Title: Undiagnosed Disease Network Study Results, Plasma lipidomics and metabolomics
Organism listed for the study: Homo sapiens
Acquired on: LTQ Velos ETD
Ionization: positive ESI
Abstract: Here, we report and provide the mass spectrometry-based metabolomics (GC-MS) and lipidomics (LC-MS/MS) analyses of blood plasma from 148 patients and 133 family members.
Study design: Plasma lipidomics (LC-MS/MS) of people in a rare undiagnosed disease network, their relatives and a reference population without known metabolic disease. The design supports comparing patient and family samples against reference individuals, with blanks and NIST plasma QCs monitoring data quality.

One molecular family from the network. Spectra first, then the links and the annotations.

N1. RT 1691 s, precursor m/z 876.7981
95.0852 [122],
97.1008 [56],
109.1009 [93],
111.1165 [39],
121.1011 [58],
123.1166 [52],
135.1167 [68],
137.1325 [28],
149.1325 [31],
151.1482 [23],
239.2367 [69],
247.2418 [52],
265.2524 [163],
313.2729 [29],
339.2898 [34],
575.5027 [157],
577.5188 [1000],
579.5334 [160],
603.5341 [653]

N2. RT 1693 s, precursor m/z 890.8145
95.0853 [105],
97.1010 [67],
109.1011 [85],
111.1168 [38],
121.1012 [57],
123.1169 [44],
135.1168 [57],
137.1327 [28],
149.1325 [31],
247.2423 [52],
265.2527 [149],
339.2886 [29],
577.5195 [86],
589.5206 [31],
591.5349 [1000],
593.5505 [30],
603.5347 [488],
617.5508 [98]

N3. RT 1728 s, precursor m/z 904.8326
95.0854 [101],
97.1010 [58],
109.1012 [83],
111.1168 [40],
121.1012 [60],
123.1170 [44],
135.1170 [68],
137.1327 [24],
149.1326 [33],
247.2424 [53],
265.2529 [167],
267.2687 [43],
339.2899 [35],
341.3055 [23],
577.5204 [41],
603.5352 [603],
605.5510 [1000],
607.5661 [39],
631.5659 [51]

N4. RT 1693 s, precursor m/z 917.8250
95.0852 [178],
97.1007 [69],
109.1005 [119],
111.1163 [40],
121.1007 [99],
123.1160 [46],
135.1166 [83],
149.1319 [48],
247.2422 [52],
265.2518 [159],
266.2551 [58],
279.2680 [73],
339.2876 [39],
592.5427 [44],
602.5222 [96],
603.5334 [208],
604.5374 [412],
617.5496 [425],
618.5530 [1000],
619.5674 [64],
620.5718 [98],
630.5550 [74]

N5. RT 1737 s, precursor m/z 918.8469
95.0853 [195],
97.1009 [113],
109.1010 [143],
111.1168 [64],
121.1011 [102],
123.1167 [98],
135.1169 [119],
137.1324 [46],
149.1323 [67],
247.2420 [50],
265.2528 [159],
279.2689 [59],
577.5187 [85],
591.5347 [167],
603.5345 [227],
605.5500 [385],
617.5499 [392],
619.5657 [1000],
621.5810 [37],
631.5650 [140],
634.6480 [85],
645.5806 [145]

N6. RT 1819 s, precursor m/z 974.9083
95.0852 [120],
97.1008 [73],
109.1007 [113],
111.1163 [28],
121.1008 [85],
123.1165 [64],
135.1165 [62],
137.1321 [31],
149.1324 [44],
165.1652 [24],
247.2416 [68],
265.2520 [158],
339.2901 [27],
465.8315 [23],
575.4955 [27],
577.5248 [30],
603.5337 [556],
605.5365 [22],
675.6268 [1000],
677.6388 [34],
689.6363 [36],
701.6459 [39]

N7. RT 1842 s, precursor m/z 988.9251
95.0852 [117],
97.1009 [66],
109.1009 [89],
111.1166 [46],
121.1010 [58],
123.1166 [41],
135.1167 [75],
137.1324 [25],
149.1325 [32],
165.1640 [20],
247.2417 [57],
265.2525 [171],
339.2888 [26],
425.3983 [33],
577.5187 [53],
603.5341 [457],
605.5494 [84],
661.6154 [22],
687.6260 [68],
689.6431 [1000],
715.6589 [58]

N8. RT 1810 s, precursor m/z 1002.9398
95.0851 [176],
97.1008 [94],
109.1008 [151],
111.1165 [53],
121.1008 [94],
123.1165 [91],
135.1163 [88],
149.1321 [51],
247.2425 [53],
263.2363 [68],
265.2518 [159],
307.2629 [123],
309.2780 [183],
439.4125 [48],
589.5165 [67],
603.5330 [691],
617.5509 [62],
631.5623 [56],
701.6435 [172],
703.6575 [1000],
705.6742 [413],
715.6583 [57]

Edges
N3 = N2 +CH2 (14.0182)
N7 = N2 +C7H14 (98.1107)
N2 = N1 +CH2 (14.0164)
N6 = N2 +C6H12 (84.0938)
N8 = N2 +C8H16 (112.1254)
N5 = N2 +C2H4 (28.0325)
N4 = N2 +CHN (27.0105)

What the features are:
N2: [M+NH4]+ of TG 53:2, C56H104O6 (rule-based lipid annotation).
N3: [M+NH4]+ of TG 54:2, C57H106O6 (rule-based lipid annotation).
N7: Fragments: 689.6431 C45H85O4+, 605.5494 C39H73O4+, 603.5341 C39H71O4+, 265.2525 C18H33O+, 109.1009 C8H13+, 95.0852 C7H11+. triacylglycerol; TG 60:2; C63H118O6; [M+NH4]+. Only the total of carbons and double bonds is known.
N1: Lipid: TG 52:2 (C55H102O6, [M+NH4]+).
N6: Main product ions: 675.6268 C44H83O4+, 603.5337 C39H71O4+, 265.2520 C18H33O+, 95.0852 C7H11+. Level 3: TG 59:2 | C62H116O6 | [M+NH4]+.
N8: triacylglycerol; TG 61:2; C64H120O6; [M+NH4]+.
N5: Level 3: TG 55:2 | C58H108O6 | [M+NH4]+.
N4: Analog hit: TG 53:3 | [M+NH4]+ | delta +29.0265 | +CH3N. (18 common, 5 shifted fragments) Likely C57H105NO6, observed as [M+NH4]+. The scaffold is a hypothesis.
